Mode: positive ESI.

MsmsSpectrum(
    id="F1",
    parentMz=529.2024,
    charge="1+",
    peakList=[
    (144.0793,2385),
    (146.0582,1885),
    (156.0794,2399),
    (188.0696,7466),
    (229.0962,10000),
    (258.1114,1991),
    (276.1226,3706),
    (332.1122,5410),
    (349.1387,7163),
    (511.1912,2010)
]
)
Likely formula C23H32N2O12 ([M+H]+, ion C23H33N2O12+). Retention time: 51 s.
Fragment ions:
144.0793: C10H10N+
146.0582: C9H8NO+
156.0794: C11H10N+
188.0696: C11H10NO2+
229.0962: C13H13N2O2+
258.1114: C15H16NO3+
276.1226: C15H18NO4+
332.1122: C17H18NO6+
349.1387: C17H21N2O6+
511.1912: C23H31N2O11+ loss of H2O

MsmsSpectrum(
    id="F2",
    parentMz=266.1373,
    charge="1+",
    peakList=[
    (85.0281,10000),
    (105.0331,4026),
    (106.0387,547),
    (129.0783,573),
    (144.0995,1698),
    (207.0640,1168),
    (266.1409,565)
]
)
Composition C14H20NO4+; not identified further. Likely class: Benzene and substituted derivatives. Retention time: 131 s.
Fragment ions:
85.0281: C4H5O2+
105.0331: C7H5O+
144.0995: C7H14NO2+
207.0640: C11H11O4+ loss of C3H9N
Structure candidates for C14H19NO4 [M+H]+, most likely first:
Benzoyl-carnitine, C[N+](C)(C)CC(CC(=O)[O-])OC(=O)c1ccccc1 0.30
none of these 0.70

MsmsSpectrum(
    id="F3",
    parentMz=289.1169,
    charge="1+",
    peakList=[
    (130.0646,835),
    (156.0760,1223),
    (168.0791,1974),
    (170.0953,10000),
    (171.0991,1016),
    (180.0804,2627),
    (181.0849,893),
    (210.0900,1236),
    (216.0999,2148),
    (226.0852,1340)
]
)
Likely formula C15H16N2O4 ([M+H]+, ion C15H17N2O4+). Retention time: 161 s.
Fragment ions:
130.0646: C9H8N+
168.0791: C12H10N+
170.0953: C12H12N+
180.0804: C13H10N+
210.0900: C14H12NO+ loss of CH5NO3
216.0999: C13H14NO2+ loss of C2H3NO2
226.0852: C14H12NO2+ loss of CH5NO2
Structure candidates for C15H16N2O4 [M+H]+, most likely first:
O=C(O)CCC1NC(C(=O)O)Cc2c1[nH]c1ccccc21 0.49
O=C(O)CCC1(C(=O)O)NCCc2c1[nH]c1ccccc21 0.09
none of these 0.42

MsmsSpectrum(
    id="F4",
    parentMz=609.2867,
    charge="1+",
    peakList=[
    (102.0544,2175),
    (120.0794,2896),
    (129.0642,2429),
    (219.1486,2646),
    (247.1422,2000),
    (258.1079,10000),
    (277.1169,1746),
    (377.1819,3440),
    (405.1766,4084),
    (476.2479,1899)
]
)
Likely formula C27H40N6O10 ([M+H]+, ion C27H41N6O10+). Retention time: 179 s.
Fragment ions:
102.0544: C4H8NO2+
120.0794: C8H10N+
129.0642: C5H9N2O2+
219.1486: C13H19N2O+
247.1422: C14H19N2O2+
Structure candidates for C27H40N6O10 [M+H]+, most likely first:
CC(N)C(=O)NCC(=O)NC(CCC(=O)O)C(=O)NC(Cc1ccccc1)C(=O)NC(C(=O)NC(CO)C(=O)O)C(C)C (in silico) 0.11
none of these 0.89

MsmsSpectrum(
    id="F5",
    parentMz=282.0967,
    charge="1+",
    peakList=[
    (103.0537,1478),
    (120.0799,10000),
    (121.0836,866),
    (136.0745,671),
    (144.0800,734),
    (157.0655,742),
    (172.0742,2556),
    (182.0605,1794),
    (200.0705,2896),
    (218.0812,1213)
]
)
Likely formula C13H15NO6 ([M+H]+, ion C13H16NO6+). Likely class: Carboxylic acids and derivatives. Retention time: 201 s.
Fragment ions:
103.0537: C8H7+
120.0799: C8H10N+
136.0745: C8H10NO+
144.0800: C10H10N+
157.0655: C11H9O+
172.0742: C11H10NO+
182.0605: C12H8NO+
200.0705: C12H10NO2+ loss of CH6O4
218.0812: C12H12NO3+ loss of CH2O2 + H2O
Structure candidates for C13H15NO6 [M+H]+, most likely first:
O=C(O)CC(O)C(=O)NC(Cc1ccccc1)C(=O)O (in silico) 0.13
O=C(CC(O)C(=O)O)NC(Cc1ccccc1)C(=O)O (in silico) 0.07
none of these 0.80

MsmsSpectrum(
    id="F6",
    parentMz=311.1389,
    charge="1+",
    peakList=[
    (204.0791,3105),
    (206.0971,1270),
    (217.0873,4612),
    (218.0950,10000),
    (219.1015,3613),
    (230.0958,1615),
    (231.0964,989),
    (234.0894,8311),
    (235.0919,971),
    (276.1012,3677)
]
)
Likely formula C18H18N2O3 ([M+H]+, ion C18H19N2O3+). Retention time: 212 s.
Fragment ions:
204.0791: C15H10N+
206.0971: C15H12N+
218.0950: C16H12N+ loss of C2H7NO3
219.1015: C13H15O3+ loss of C5H4N2
230.0958: C17H12N+ loss of CH7NO3
234.0894: C16H12NO+ loss of C2H7NO2
276.1012: C18H14NO2+ loss of H2O + NH3

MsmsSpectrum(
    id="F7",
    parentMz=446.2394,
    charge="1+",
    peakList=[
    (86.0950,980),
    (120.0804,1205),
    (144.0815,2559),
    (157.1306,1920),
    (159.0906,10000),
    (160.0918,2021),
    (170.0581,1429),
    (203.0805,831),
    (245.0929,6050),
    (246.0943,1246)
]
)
Likely formula C22H31N5O5 ([M+H]+, ion C22H32N5O5+). Likely class: Polypeptides. Retention time: 222 s.
Fragment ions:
86.0950: C5H12N+
120.0804: C8H10N+
144.0815: C10H10N+
159.0906: C10H11N2+
170.0581: C11H8NO+
203.0805: C11H11N2O2+
Structure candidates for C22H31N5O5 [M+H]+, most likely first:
CC(C)CC(NC(=O)C(C)N)C(=O)NC(Cc1c[nH]c2ccccc12)C(=O)NCC(=O)O (in silico) 0.07
CCC(C)C(NC(=O)C(C)N)C(=O)NC(Cc1c[nH]c2ccccc12)C(=O)NCC(=O)O (in silico) 0.03
none of these 0.90

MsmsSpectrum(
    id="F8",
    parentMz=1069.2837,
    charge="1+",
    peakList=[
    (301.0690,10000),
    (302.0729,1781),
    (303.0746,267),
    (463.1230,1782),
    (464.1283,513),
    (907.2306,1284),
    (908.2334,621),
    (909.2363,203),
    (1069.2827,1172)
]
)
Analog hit: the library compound | COc1cc(-c2[o+]c3cccc(OC4OC(CO)C(O)C(O)C4O)c3cc2OC2OC(COC3OC(C)C(OC(=O)C=Cc4ccc(O)cc4)C(O)C3O)C(O)C(O)C2O)cc(O)c1O | [M]+ | delta +152.0110 | +C7H4O4. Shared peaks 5, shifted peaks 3. Ion formula C50H53O26+. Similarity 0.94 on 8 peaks. Retention time: 230 s.
Fragment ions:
301.0690: C16H13O6+
1069.2827: C50H53O26+ precursor

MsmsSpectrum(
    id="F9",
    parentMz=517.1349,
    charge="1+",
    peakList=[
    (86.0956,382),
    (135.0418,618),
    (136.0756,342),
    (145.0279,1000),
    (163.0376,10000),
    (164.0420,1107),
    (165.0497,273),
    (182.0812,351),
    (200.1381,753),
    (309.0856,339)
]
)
Isochlorogenic acid A, O=C(C=Cc1ccc(O)c(O)c1)OC1CC(O)(C(=O)O)CC(OC(=O)C=Cc2ccc(O)c(O)c2)C1O or a close isomer (C25H24O12, [M+H]+). Likely class: Organooxygen compounds. Retention time: 237 s.
Fragment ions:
135.0418: C8H7O2+
145.0279: C9H5O2+
163.0376: C9H7O3+
Structure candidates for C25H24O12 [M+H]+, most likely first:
Isochlorogenic acid A, O=C(C=Cc1ccc(O)c(O)c1)OC1CC(O)(C(=O)O)CC(OC(=O)C=Cc2ccc(O)c(O)c2)C1O 0.41
3,4-di-O-caffeoylquinic acid, O=C(C=Cc1ccc(O)c(O)c1)OC1CC(O)(C(=O)O)CC(O)C1OC(=O)C=Cc1ccc(O)c(O)c1 0.17
Cynarin, O=C(C=Cc1ccc(O)c(O)c1)OC1CC(OC(=O)C=Cc2ccc(O)c(O)c2)(C(=O)O)CC(O)C1O 0.13
1,4-Dicaffeoylquinic acid, O=C(C=Cc1ccc(O)c(O)c1)OC1C(O)CC(OC(=O)C=Cc2ccc(O)c(O)c2)(C(=O)O)CC1O 0.06
none of these 0.23

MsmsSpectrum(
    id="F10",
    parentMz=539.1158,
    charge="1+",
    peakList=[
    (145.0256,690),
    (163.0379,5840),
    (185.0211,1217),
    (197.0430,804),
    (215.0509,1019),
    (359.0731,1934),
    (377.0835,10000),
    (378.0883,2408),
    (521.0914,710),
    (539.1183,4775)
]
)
Isochlorogenic acid A, O=C(C=Cc1ccc(O)c(O)c1)OC1CC(O)(C(=O)O)CC(OC(=O)C=Cc2ccc(O)c(O)c2)C1O or a close isomer (C25H24O12, [M+Na]+). Likely class: Organooxygen compounds. Retention time: 239 s.
Fragment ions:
145.0256: C7H6NaO2+
163.0379: C9H7O3+
215.0509: C7H12NaO6+
539.1183: C25H24NaO12+ precursor
Structure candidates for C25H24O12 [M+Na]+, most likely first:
Isochlorogenic acid A, O=C(C=Cc1ccc(O)c(O)c1)OC1CC(O)(C(=O)O)CC(OC(=O)C=Cc2ccc(O)c(O)c2)C1O 0.36
3,4-di-O-caffeoylquinic acid, O=C(C=Cc1ccc(O)c(O)c1)OC1CC(O)(C(=O)O)CC(O)C1OC(=O)C=Cc1ccc(O)c(O)c1 0.10
Cynarin, O=C(C=Cc1ccc(O)c(O)c1)OC1CC(OC(=O)C=Cc2ccc(O)c(O)c2)(C(=O)O)CC(O)C1O 0.08
1,4-Dicaffeoylquinic acid, O=C(C=Cc1ccc(O)c(O)c1)OC1C(O)CC(OC(=O)C=Cc2ccc(O)c(O)c2)(C(=O)O)CC1O 0.04
none of these 0.42

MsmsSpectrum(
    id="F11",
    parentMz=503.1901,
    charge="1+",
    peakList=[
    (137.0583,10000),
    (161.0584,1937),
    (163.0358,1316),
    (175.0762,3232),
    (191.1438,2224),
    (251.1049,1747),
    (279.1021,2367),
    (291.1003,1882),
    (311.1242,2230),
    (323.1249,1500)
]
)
Composition C26H31O10+; not identified further. Likely class: 2-arylbenzofuran flavonoids. Retention time: 242 s.
Fragment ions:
137.0583: C8H9O2+
161.0584: C10H9O2+
175.0762: C11H11O2+
191.1438: C13H19O+
251.1049: C17H15O2+
279.1021: C18H15O3+
291.1003: C19H15O3+
311.1242: C19H19O4+
323.1249: C20H19O4+

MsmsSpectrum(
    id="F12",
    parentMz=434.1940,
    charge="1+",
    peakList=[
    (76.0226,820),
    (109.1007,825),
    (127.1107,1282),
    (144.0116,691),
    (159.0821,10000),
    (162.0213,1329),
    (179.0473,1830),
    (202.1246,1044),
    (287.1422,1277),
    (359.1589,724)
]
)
Likely formula C18H31N3O7S ([M+H]+, ion C18H32N3O7S+). Retention time: 243 s.
Fragment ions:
76.0226: C2H6NS+
109.1007: C8H13+
127.1107: C8H15O+
159.0821: C8H15OS+
162.0213: C5H8NO3S+
202.1246: C10H20NOS+
287.1422: C13H23N2O3S+
359.1589: C16H27N2O5S+ loss of C2H5NO2
Structure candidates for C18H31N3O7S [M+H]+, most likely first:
CCCCCC(=O)CCSCC(NC(=O)CCC(N)C(=O)O)C(=O)NCC(=O)O (in silico) 0.21
none of these 0.79

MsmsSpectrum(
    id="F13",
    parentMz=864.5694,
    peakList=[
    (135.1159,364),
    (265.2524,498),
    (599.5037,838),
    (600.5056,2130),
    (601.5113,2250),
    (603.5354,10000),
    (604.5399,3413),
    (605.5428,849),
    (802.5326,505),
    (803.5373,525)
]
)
No annotation. Retention time: 523 s.

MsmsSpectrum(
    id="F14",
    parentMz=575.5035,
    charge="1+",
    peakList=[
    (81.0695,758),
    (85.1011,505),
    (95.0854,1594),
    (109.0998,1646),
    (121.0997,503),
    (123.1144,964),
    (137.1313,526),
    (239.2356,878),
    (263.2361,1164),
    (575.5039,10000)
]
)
Likely formula C37H68O5 ([M+H-H2O]+, ion C37H67O4+). Likely class: Glycerolipids. Retention time: 564 s.
Fragment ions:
81.0695: C6H9+
85.1011: C6H13+
95.0854: C7H11+
109.0998: C8H13+
121.0997: C9H13+
123.1144: C9H15+
137.1313: C10H17+
239.2356: C16H31O+
263.2361: C18H31O+
575.5039: C37H67O4+ precursor

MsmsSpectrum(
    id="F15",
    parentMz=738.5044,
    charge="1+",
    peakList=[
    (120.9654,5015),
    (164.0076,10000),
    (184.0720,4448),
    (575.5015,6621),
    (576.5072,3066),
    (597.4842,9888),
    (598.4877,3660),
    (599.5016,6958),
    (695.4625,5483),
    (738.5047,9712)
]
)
Composition C39H74NNaO8P+; not identified further. Retention time: 567 s.
Fragment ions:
164.0076: C2H8NNaO4P+
599.5016: C37H68NaO4+
695.4625: C37H69NaO8P+ loss of C2H5N
738.5047: C39H74NNaO8P+ precursor

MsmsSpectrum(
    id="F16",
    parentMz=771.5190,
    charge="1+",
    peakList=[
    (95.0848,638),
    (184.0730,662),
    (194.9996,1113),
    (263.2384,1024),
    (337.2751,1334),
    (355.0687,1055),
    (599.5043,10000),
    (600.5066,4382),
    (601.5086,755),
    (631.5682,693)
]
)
Likely formula C42H75O10P ([M+H]+, ion C42H76O10P+). Retention time: 628 s.
Fragment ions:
95.0848: C7H11+
263.2384: C18H31O+
337.2751: C21H37O3+
599.5043: C39H67O4+
631.5682: C41H75O4+

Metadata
Source given for the study: food metagenome
Mass spectrometer: maXis
Method: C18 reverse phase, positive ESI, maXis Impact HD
Extract: ethanol-water
Material: food
Study: GFOP - Food - Plate1-26;28
Accession: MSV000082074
